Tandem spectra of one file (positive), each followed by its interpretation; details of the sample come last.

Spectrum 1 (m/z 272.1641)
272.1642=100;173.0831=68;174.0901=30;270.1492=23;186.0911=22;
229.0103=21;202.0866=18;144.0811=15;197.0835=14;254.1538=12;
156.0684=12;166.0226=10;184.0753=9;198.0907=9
Likely formula C17H21NO2 ([M+H]+, ion C17H22NO2+). Class: Quinolines and derivatives. Confidence 0.96. Retention time: 7.9 min.
Possible structures for C17H21NO2 [M+H]+ (probability): HMHQ-N-oxide:db, CCCCC=CCc1c(C)c(O)c2ccccc2[n+]1[O-] 0.11; CCCCC1OC1Cc1[nH]c2ccccc2c(=O)c1C (in silico) 0.03; none of these 0.86
Assigned peaks: m/z 144.0811 C10H10N+ loss of C7H12O2; m/z 173.0831 C11H11NO+•; m/z 184.0753 C12H10NO+ loss of C5H12O; m/z 186.0911 C12H12NO+ loss of C5H10O; m/z 197.0835 C13H11NO+•; m/z 198.0907 C13H12NO+ loss of C4H10O; m/z 202.0866 C12H12NO2+ loss of C5H10; m/z 254.1538 C17H20NO+ loss of H2O; m/z 272.1642 precursor

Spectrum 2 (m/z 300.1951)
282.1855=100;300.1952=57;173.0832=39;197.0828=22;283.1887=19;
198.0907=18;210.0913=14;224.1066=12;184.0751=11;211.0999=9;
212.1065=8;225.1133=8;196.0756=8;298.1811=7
Likely formula C19H25NO2 ([M+H]+, ion C19H26NO2+). Confidence 0.94. Retention time: 7.9 min.
Possible structures for C19H25NO2 [M+H]+ (probability): 1-hydroxy-3-methyl-2-[(E)-non-2-enyl]quinolin-4-one, CCCCCCC=CCc1c(C)c(=O)c2ccccc2n1O 0.30; 2-[(E)-1-hydroxynon-2-enyl]-3-methyl-1H-quinolin-4-one, CCCCCCC=CC(O)c1[nH]c2ccccc2c(=O)c1C 0.12; none of these 0.58
Assigned peaks: m/z 173.0832 C11H11NO+•; m/z 184.0751 C12H10NO+ loss of C7H16O; m/z 197.0828 C13H11NO+•; m/z 198.0907 C13H12NO+ loss of C6H14O; m/z 212.1065 C14H14NO+ loss of C5H12O; m/z 282.1855 C19H24NO+ loss of H2O; m/z 300.1952 precursor

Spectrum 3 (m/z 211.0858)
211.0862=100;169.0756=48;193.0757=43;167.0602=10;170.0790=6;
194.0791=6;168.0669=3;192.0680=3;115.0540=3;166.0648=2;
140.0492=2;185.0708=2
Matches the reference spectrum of 1-acetyl beta carboline. Formula C13H10N2O, ion [M+H]+, structure CC(=O)c1nccc2c1[nH]c1ccccc12. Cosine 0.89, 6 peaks. Retention time: 7.7 min.
Assigned peaks: m/z 166.0648 C12H8N+ loss of CH3NO; m/z 167.0602 C11H7N2+ loss of C2H4O; m/z 169.0756 C11H9N2+ loss of C2H2O; m/z 185.0708 C11H9N2O+ loss of C2H2; m/z 193.0757 C13H9N2+ loss of H2O; m/z 211.0862 precursor

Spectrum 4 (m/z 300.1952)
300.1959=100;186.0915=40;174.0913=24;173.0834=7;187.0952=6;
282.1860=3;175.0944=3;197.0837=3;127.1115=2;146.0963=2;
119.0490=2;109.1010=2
Likely formula C19H25NO2 ([M+H]+, ion C19H26NO2+). Class: Quinolines and derivatives. Confidence 0.97. Retention time: 8.7 min.
Possible structures for C19H25NO2 [M+H]+ (probability): 1-hydroxy-3-methyl-2-[(E)-non-2-enyl]quinolin-4-one, CCCCCCC=CCc1c(C)c(=O)c2ccccc2n1O 0.16; 1-methyl-2-(8-oxononyl)quinolin-4-one, CC(=O)CCCCCCCc1cc(=O)c2ccccc2n1C 0.03; CCCCCCC1OC1Cc1[nH]c2ccccc2c(=O)c1C (in silico) 0.03; none of these 0.78
Assigned peaks: m/z 109.1010 C8H13+ loss of C11H13NO2; m/z 119.0490 C8H7O+ loss of C11H19NO; m/z 127.1115 C8H15O+ loss of C11H11NO; m/z 146.0963 C10H12N+ loss of C9H14O2; m/z 173.0834 C11H11NO+•; m/z 174.0913 C11H12NO+ loss of C8H14O; m/z 186.0915 C12H12NO+ loss of C7H14O; m/z 282.1860 C19H24NO+ loss of H2O; m/z 300.1959 precursor

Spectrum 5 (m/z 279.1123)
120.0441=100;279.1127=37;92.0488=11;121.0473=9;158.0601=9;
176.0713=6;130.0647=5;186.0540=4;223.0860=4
Likely formula C17H14N2O2 ([M+H]+, ion C17H15N2O2+). Confidence 0.86. Retention time: 7.7 min.
Assigned peaks: m/z 92.0488 C6H6N+ loss of C11H9NO2; m/z 120.0441 C7H6NO+ loss of C10H9NO; m/z 130.0647 C9H8N+ loss of C8H7NO2; m/z 158.0601 C10H8NO+ loss of C7H7NO; m/z 176.0713 C10H10NO2+ loss of C7H5N; m/z 186.0540 C11H8NO2+ loss of C6H7N; m/z 223.0860 C14H11N2O+ loss of C3H4O; m/z 279.1127 precursor

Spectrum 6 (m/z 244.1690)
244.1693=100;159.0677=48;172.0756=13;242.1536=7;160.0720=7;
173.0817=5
HHQ, CCCCCCCc1cc(=O)c2ccccc2[nH]1; C16H21NO, [M+H]+. No standard was run. Class: Quinolines and derivatives. Confidence 0.99. Retention time: 8.8 min.
Possible structures for C16H21NO [M+H]+ (probability): HHQ, CCCCCCCc1cc(=O)c2ccccc2[nH]1 0.99; none of these 0.01
Assigned peaks: m/z 159.0677 C10H9NO+•; m/z 172.0756 C11H10NO+ (*CCc1cc(=O)c2ccccc2[nH]1); m/z 244.1693 precursor

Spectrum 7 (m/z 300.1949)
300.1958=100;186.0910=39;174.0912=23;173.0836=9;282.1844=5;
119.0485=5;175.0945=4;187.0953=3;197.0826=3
Likely formula C19H25NO2 ([M+H]+, ion C19H26NO2+). Class: Quinolines and derivatives. Confidence 0.96. Retention time: 8.6 min.
Possible structures for C19H25NO2 [M+H]+ (probability): 1-hydroxy-3-methyl-2-[(E)-non-2-enyl]quinolin-4-one, CCCCCCC=CCc1c(C)c(=O)c2ccccc2n1O 0.16; 1-methyl-2-(8-oxononyl)quinolin-4-one, CC(=O)CCCCCCCc1cc(=O)c2ccccc2n1C 0.03; CCCCCCC1OC1Cc1[nH]c2ccccc2c(=O)c1C (in silico) 0.03; none of these 0.78
Assigned peaks: m/z 119.0485 C8H7O+ loss of C11H19NO; m/z 173.0836 C11H11NO+•; m/z 174.0912 C11H12NO+ loss of C8H14O; m/z 186.0910 C12H12NO+ loss of C7H14O; m/z 282.1844 C19H24NO+ loss of H2O; m/z 300.1958 precursor

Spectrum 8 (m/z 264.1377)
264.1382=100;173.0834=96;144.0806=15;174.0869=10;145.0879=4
Best ion formula, uncertain: C18H18NO+. Confidence 0.54. Retention time: 7.8 min.
Possible structures for C18H17NO [M+H]+ (probability): 3-methyl-2-(2-phenylethyl)-1H-quinolin-4-one, Cc1c(CCc2ccccc2)[nH]c2ccccc2c1=O 0.30; none of these 0.70
Assigned peaks: m/z 144.0806 C10H10N+ loss of C8H8O; m/z 173.0834 C11H11NO+•; m/z 264.1382 precursor

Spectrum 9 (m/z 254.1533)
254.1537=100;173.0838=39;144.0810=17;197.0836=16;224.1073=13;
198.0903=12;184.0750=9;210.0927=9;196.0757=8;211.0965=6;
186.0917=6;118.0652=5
The ion is C17H20NO+. Class: Quinolines and derivatives. Confidence 0.99. Retention time: 8.8 min.
Possible structures for C17H19NO [M+H]+ (probability): CCC=CC=CCc1[nH]c2ccccc2c(=O)c1C (in silico) 0.12; CC12CCC(c3c1[nH]c1ccccc1c3=O)C2(C)C 0.04; none of these 0.84
Assigned peaks: m/z 118.0652 C8H8N+ loss of C9H12O; m/z 144.0810 C10H10N+ loss of C7H10O; m/z 173.0838 C11H11NO+•; m/z 184.0750 C12H10NO+ loss of C5H10; m/z 186.0917 C12H12NO+ loss of C5H8; m/z 196.0757 C13H10NO+ loss of C4H10; m/z 197.0836 C13H11NO+•; m/z 198.0903 C13H12NO+ loss of C4H8; m/z 224.1073 C15H14NO+ loss of C2H6; m/z 254.1537 precursor

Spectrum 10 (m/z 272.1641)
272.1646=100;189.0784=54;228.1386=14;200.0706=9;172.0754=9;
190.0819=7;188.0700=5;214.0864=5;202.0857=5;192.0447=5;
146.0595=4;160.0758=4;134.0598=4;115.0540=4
Likely formula C17H21NO2 ([M+H]+, ion C17H22NO2+). Confidence 0.96. Retention time: 8.8 min.
Assigned peaks: m/z 115.0540 C9H7+ loss of C8H15NO2; m/z 134.0598 C8H8NO+ loss of C9H14O; m/z 146.0595 C9H8NO+ loss of C8H14O; m/z 160.0758 C10H10NO+ loss of C7H12O; m/z 172.0754 C11H10NO+ loss of C6H12O; m/z 188.0700 C11H10NO2+ loss of C6H12; m/z 189.0784 C11H11NO2+•; m/z 200.0706 C12H10NO2+ loss of C5H12; m/z 202.0857 C12H12NO2+ loss of C5H10; m/z 214.0864 C13H12NO2+ loss of C4H10; m/z 228.1386 C15H18NO+ loss of C2H4O; m/z 272.1646 precursor

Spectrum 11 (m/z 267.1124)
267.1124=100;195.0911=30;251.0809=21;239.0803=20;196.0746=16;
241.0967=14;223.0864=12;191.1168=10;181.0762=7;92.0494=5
Likely formula C16H14N2O2 ([M+H]+, ion C16H15N2O2+). Confidence 0.82. Retention time: 8.5 min.
Assigned peaks: m/z 92.0494 C6H6N+ loss of C10H9NO2; m/z 181.0762 C12H9N2+ loss of C4H6O2; m/z 195.0911 C13H11N2+ loss of C3H4O2; m/z 223.0864 C14H11N2O+ loss of C2H4O; m/z 239.0803 C14H11N2O2+ loss of C2H4; m/z 241.0967 C14H13N2O2+ loss of C2H2; m/z 251.0809 C15H11N2O2+ loss of CH4; m/z 267.1124 precursor

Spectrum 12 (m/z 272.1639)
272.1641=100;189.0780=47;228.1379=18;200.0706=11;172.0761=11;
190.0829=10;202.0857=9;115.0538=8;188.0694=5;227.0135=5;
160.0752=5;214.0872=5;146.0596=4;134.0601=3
Likely formula C17H21NO2 ([M+H]+, ion C17H22NO2+). Class: Quinolines and derivatives. Confidence 0.96. Retention time: 8.8 min.
Assigned peaks: m/z 115.0538 C9H7+ loss of C8H15NO2; m/z 134.0601 C8H8NO+ loss of C9H14O; m/z 146.0596 C9H8NO+ loss of C8H14O; m/z 160.0752 C10H10NO+ loss of C7H12O; m/z 172.0761 C11H10NO+ loss of C6H12O; m/z 189.0780 C11H11NO2+•; m/z 200.0706 C12H10NO2+ loss of C5H12; m/z 202.0857 C12H12NO2+ loss of C5H10; m/z 214.0872 C13H12NO2+ loss of C4H10; m/z 228.1379 C15H18NO+ loss of C2H4O; m/z 272.1641 precursor

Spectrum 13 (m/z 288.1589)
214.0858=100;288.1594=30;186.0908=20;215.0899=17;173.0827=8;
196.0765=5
Likely formula C17H21NO3 ([M+H]+, ion C17H22NO3+). Confidence 0.94. Retention time: 8.0 min.
Assigned peaks: m/z 186.0908 C12H12NO+ loss of C5H10O2; m/z 214.0858 C13H12NO2+ loss of C4H10O; m/z 288.1594 precursor

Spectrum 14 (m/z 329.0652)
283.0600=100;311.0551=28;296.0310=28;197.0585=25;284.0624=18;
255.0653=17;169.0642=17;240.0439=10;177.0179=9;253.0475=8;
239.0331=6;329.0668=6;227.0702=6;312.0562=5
Likely formula C17H12O7 ([M+H]+, ion C17H13O7+). Confidence 0.95. Retention time: 7.8 min.
Assigned peaks: m/z 169.0642 C12H9O+ loss of C5H4O6; m/z 177.0179 C9H5O4+ loss of C8H8O3; m/z 227.0702 C14H11O3+ loss of C3H2O4; m/z 255.0653 C15H11O4+ loss of C2H2O3; m/z 283.0600 C16H11O5+ loss of CH2O2; m/z 311.0551 C17H11O6+ loss of H2O; m/z 329.0668 precursor

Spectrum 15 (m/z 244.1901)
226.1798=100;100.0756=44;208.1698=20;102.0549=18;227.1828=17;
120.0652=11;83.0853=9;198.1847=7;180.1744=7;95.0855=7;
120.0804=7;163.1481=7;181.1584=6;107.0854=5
Likely formula C13H25NO3 ([M+H]+, ion C13H26NO3+). Class: Fatty Acyls. Confidence 0.93. Retention time: 7.7 min.
Possible structures for C13H25NO3 [M+H]+ (probability): 13-amino-13-oxotridecanoic acid, NC(=O)CCCCCCCCCCCC(=O)O (in silico) 0.21; none of these 0.79
Assigned peaks: m/z 83.0853 C6H11+ loss of C7H15NO3; m/z 95.0855 C7H11+ loss of C6H15NO3; m/z 100.0756 C5H10NO+ loss of C8H16O2; m/z 102.0549 C4H8NO2+ loss of C9H18O; m/z 107.0854 C8H11+ loss of C5H15NO3; m/z 120.0652 C4H10NO3+ loss of C9H16; m/z 120.0804 C8H10N+ loss of C5H16O3; m/z 163.1481 C12H19+ loss of CH7NO3; m/z 180.1744 C12H22N+ loss of CH2O2 + H2O; m/z 181.1584 C12H21O+ loss of CH5NO2; m/z 198.1847 C12H24NO+ loss of CH2O2; m/z 208.1698 C13H22NO+ loss of 2 H2O; m/z 226.1798 C13H24NO2+ loss of H2O

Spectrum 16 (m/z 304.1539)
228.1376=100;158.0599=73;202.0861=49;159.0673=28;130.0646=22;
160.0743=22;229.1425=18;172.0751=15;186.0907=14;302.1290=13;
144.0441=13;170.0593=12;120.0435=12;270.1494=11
Likely formula C17H21NO4 ([M+H]+, ion C17H22NO4+). Confidence 0.93. Retention time: 8.4 min.
Assigned peaks: m/z 120.0435 C7H6NO+ loss of C10H16O3; m/z 130.0646 C9H8N+ loss of C8H14O4; m/z 144.0441 C9H6NO+ loss of C8H16O3; m/z 158.0599 C10H8NO+ loss of C7H14O3; m/z 159.0673 C10H9NO+•; m/z 170.0593 C11H8NO+ loss of C6H14O3; m/z 172.0751 C11H10NO+ loss of C6H12O3; m/z 186.0907 C12H12NO+ loss of C5H10O3; m/z 202.0861 C12H12NO2+ loss of C5H10O2; m/z 228.1376 C15H18NO+ loss of C2H4O3

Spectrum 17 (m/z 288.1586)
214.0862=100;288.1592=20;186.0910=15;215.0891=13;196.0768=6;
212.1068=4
Likely formula C17H21NO3 ([M+H]+, ion C17H22NO3+). Confidence 0.95. Retention time: 8.0 min.
Assigned peaks: m/z 186.0910 C12H12NO+ loss of C5H10O2; m/z 212.1068 C14H14NO+ loss of C3H8O2; m/z 214.0862 C13H12NO2+ loss of C4H10O; m/z 288.1592 precursor

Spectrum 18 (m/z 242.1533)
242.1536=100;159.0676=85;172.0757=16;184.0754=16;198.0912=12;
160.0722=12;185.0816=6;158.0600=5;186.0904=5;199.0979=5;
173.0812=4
The ion is C16H20NO+. Class: Quinolines and derivatives. Confidence 1.00. Retention time: 8.2 min.
Assigned peaks: m/z 158.0600 C10H8NO+ loss of C6H12; m/z 159.0676 C10H9NO+•; m/z 172.0757 C11H10NO+ loss of C5H10; m/z 184.0754 C12H10NO+ loss of C4H10; m/z 186.0904 C12H12NO+ loss of C4H8; m/z 198.0912 C13H12NO+ loss of C3H8; m/z 242.1536 precursor

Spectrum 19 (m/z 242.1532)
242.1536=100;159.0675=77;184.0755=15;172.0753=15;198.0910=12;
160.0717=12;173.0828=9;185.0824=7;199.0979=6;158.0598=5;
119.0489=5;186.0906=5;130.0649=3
The ion is C16H20NO+. Class: Quinolines and derivatives. Confidence 1.00. Retention time: 8.7 min.
Assigned peaks: m/z 119.0489 C8H7O+ loss of C8H13N; m/z 130.0649 C9H8N+ loss of C7H12O; m/z 158.0598 C10H8NO+ loss of C6H12; m/z 159.0675 C10H9NO+•; m/z 172.0753 C11H10NO+ loss of C5H10; m/z 173.0828 C11H11NO+•; m/z 184.0755 C12H10NO+ loss of C4H10; m/z 186.0906 C12H12NO+ loss of C4H8; m/z 198.0910 C13H12NO+ loss of C3H8; m/z 242.1536 precursor

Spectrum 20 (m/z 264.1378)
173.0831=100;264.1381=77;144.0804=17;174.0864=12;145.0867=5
Best ion formula, uncertain: C18H18NO+. Confidence 0.54. Retention time: 7.8 min.
Possible structures for C18H17NO [M+H]+ (probability): 3-methyl-2-(2-phenylethyl)-1H-quinolin-4-one, Cc1c(CCc2ccccc2)[nH]c2ccccc2c1=O 0.30; none of these 0.70
Assigned peaks: m/z 144.0804 C10H10N+ loss of C8H8O; m/z 173.0831 C11H11NO+•; m/z 264.1381 precursor

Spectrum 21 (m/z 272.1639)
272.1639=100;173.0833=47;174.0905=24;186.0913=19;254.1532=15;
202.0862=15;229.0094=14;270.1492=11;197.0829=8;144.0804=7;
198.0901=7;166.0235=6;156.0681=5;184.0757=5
Likely formula C17H21NO2 ([M+H]+, ion C17H22NO2+). Class: Quinolines and derivatives. Confidence 0.97. Retention time: 7.8 min.
Possible structures for C17H21NO2 [M+H]+ (probability): HMHQ-N-oxide:db, CCCCC=CCc1c(C)c(O)c2ccccc2[n+]1[O-] 0.11; CCCCC1OC1Cc1[nH]c2ccccc2c(=O)c1C (in silico) 0.03; none of these 0.86
Assigned peaks: m/z 144.0804 C10H10N+ loss of C7H12O2; m/z 173.0833 C11H11NO+•; m/z 174.0905 C11H12NO+ loss of C6H10O; m/z 184.0757 C12H10NO+ loss of C5H12O; m/z 186.0913 C12H12NO+ loss of C5H10O; m/z 197.0829 C13H11NO+•; m/z 202.0862 C12H12NO2+ loss of C5H10; m/z 254.1532 C17H20NO+ loss of H2O; m/z 272.1639 precursor

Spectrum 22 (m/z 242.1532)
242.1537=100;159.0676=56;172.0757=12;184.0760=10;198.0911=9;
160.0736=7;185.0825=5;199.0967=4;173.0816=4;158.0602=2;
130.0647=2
The ion is C16H20NO+. Class: Quinolines and derivatives. Confidence 1.00. Retention time: 8.2 min.
Assigned peaks: m/z 130.0647 C9H8N+ loss of C7H12O; m/z 158.0602 C10H8NO+ loss of C6H12; m/z 159.0676 C10H9NO+•; m/z 172.0757 C11H10NO+ loss of C5H10; m/z 184.0760 C12H10NO+ loss of C4H10; m/z 198.0911 C13H12NO+ loss of C3H8; m/z 242.1537 precursor

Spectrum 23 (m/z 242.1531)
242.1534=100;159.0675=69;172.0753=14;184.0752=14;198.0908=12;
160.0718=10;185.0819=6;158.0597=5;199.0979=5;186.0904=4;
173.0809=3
The ion is C16H20NO+. Confidence 1.00. Retention time: 8.2 min.
Assigned peaks: m/z 158.0597 C10H8NO+ loss of C6H12; m/z 159.0675 C10H9NO+•; m/z 172.0753 C11H10NO+ loss of C5H10; m/z 184.0752 C12H10NO+ loss of C4H10; m/z 186.0904 C12H12NO+ loss of C4H8; m/z 198.0908 C13H12NO+ loss of C3H8; m/z 242.1534 precursor

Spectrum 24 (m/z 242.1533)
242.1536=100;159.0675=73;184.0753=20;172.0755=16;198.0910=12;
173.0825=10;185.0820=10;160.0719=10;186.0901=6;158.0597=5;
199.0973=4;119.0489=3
The ion is C16H20NO+. Confidence 1.00. Retention time: 8.7 min.
Assigned peaks: m/z 119.0489 C8H7O+ loss of C8H13N; m/z 158.0597 C10H8NO+ loss of C6H12; m/z 159.0675 C10H9NO+•; m/z 172.0755 C11H10NO+ loss of C5H10; m/z 173.0825 C11H11NO+•; m/z 184.0753 C12H10NO+ loss of C4H10; m/z 198.0910 C13H12NO+ loss of C3H8; m/z 242.1536 precursor

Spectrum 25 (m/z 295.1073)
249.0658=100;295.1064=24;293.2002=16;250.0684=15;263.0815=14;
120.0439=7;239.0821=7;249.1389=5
Likely formula C17H14N2O3 ([M+H]+, ion C17H15N2O3+). Confidence 0.91. Retention time: 7.8 min.
Possible structures for C17H14N2O3 [M+H]+ (probability): CCOC(=O)c1ccccc1-n1cnc2ccccc2c1=O (in silico) 0.13; none of these 0.87
Assigned peaks: m/z 120.0439 C7H6NO+ loss of C10H9NO2; m/z 239.0821 C14H11N2O2+ loss of C3H4O; m/z 249.0658 C15H9N2O2+ loss of C2H6O; m/z 263.0815 C16H11N2O2+ loss of CH4O; m/z 295.1064 precursor

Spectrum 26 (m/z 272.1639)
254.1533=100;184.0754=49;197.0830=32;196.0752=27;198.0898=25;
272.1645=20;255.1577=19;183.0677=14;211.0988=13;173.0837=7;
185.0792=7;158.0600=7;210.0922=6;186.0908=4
C17H22NO2+ fits the precursor and fragments; [M+H]+ of C17H21NO2. Structure not assigned. Retention time: 8.1 min.
Assigned peaks: m/z 158.0600 C10H8NO+ loss of C7H14O; m/z 183.0677 C12H9NO+•; m/z 184.0754 C12H10NO+ loss of C5H12O; m/z 186.0908 C12H12NO+ loss of C5H10O; m/z 197.0830 C13H11NO+•; m/z 210.0922 C14H12NO+ loss of C3H10O; m/z 211.0988 C14H13NO+•; m/z 254.1533 C17H20NO+ loss of H2O; m/z 272.1645 precursor

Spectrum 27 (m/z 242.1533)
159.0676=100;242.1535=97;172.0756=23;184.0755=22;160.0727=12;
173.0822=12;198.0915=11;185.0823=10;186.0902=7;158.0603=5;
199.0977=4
The ion is C16H20NO+. Class: Quinolines and derivatives. Confidence 1.00. Retention time: 8.7 min.
Assigned peaks: m/z 158.0603 C10H8NO+ loss of C6H12; m/z 159.0676 C10H9NO+•; m/z 172.0756 C11H10NO+ loss of C5H10; m/z 184.0755 C12H10NO+ loss of C4H10; m/z 198.0915 C13H12NO+ loss of C3H8; m/z 242.1535 precursor

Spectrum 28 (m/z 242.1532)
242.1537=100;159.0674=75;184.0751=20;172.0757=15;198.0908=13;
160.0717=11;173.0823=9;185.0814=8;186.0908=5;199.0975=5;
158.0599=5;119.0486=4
The ion is C16H20NO+. Class: Quinolines and derivatives. Confidence 1.00. Retention time: 8.7 min.
Assigned peaks: m/z 119.0486 C8H7O+ loss of C8H13N; m/z 158.0599 C10H8NO+ loss of C6H12; m/z 159.0674 C10H9NO+•; m/z 172.0757 C11H10NO+ loss of C5H10; m/z 184.0751 C12H10NO+ loss of C4H10; m/z 186.0908 C12H12NO+ loss of C4H8; m/z 198.0908 C13H12NO+ loss of C3H8; m/z 242.1537 precursor

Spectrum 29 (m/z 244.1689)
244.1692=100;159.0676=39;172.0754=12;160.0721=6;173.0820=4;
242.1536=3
HHQ, CCCCCCCc1cc(=O)c2ccccc2[nH]1; C16H21NO, [M+H]+. No standard was run. Class: Quinolines and derivatives. Confidence 1.00. Retention time: 8.8 min.
Possible structures for C16H21NO [M+H]+ (probability): HHQ, CCCCCCCc1cc(=O)c2ccccc2[nH]1 1.00; none of these 0.00
Assigned peaks: m/z 159.0676 C10H9NO+•; m/z 172.0754 C11H10NO+ (*CCc1cc(=O)c2ccccc2[nH]1); m/z 244.1692 precursor

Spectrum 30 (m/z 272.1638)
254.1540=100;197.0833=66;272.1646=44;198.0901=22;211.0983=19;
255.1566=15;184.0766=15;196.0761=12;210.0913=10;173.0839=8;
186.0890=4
Likely formula C17H21NO2 ([M+H]+, ion C17H22NO2+). Class: Quinolines and derivatives. Confidence 0.96. Retention time: 8.2 min.
Assigned peaks: m/z 197.0833 C13H11NO+•; m/z 210.0913 C14H12NO+ loss of C3H10O; m/z 211.0983 C14H13NO+•; m/z 254.1540 C17H20NO+ loss of H2O; m/z 272.1646 precursor

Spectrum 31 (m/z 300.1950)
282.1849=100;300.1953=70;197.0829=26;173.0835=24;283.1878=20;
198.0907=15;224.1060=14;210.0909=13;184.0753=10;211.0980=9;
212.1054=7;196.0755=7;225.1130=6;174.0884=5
Likely formula C19H25NO2 ([M+H]+, ion C19H26NO2+). Class: Quinolines and derivatives. Confidence 0.96. Retention time: 7.9 min.
Possible structures for C19H25NO2 [M+H]+ (probability): 1-hydroxy-3-methyl-2-[(E)-non-2-enyl]quinolin-4-one, CCCCCCC=CCc1c(C)c(=O)c2ccccc2n1O 0.30; 2-[(E)-1-hydroxynon-2-enyl]-3-methyl-1H-quinolin-4-one, CCCCCCC=CC(O)c1[nH]c2ccccc2c(=O)c1C 0.12; none of these 0.58
Assigned peaks: m/z 173.0835 C11H11NO+•; m/z 184.0753 C12H10NO+ loss of C7H16O; m/z 197.0829 C13H11NO+•; m/z 198.0907 C13H12NO+ loss of C6H14O; m/z 282.1849 C19H24NO+ loss of H2O; m/z 300.1953 precursor

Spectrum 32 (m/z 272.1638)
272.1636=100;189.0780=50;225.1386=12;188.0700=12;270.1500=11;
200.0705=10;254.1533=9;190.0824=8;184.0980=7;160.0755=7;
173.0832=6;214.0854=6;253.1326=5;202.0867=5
Likely formula C17H21NO2 ([M+H]+, ion C17H22NO2+). Class: Quinolines and derivatives. Confidence 0.92. Retention time: 8.3 min.
Assigned peaks: m/z 160.0755 C10H10NO+ loss of C7H12O; m/z 173.0832 C11H11NO+•; m/z 188.0700 C11H10NO2+ loss of C6H12; m/z 189.0780 C11H11NO2+•; m/z 200.0705 C12H10NO2+ loss of C5H12; m/z 202.0867 C12H12NO2+ loss of C5H10; m/z 214.0854 C13H12NO2+ loss of C4H10; m/z 254.1533 C17H20NO+ loss of H2O; m/z 272.1636 precursor

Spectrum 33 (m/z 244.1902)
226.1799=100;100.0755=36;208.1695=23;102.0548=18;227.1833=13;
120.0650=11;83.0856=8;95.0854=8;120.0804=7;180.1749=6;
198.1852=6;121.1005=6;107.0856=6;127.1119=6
Likely formula C13H25NO3 ([M+H]+, ion C13H26NO3+). Class: Fatty Acyls. Confidence 0.93. Retention time: 7.7 min.
Possible structures for C13H25NO3 [M+H]+ (probability): 13-amino-13-oxotridecanoic acid, NC(=O)CCCCCCCCCCCC(=O)O (in silico) 0.21; none of these 0.79
Assigned peaks: m/z 83.0856 C6H11+ loss of C7H15NO3; m/z 95.0854 C7H11+ loss of C6H15NO3; m/z 100.0755 C5H10NO+ loss of C8H16O2; m/z 102.0548 C4H8NO2+ loss of C9H18O; m/z 107.0856 C8H11+ loss of C5H15NO3; m/z 120.0650 C4H10NO3+ loss of C9H16; m/z 120.0804 C8H10N+ loss of C5H16O3; m/z 121.1005 C9H13+ loss of C4H13NO3; m/z 127.1119 C8H15O+ loss of C5H11NO2; m/z 180.1749 C12H22N+ loss of CH2O2 + H2O; m/z 198.1852 C12H24NO+ loss of CH2O2; m/z 208.1695 C13H22NO+ loss of 2 H2O; m/z 226.1799 C13H24NO2+ loss of H2O

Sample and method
Source: Burkholderia
Mass spectrometer: impact
Sample metadata: extract: ethyl acetate; medium: LB; time: 48 h
Dataset: Burkholderia trimethoprim LB
Keywords: Burkholderia, Trimethoprim
Accession: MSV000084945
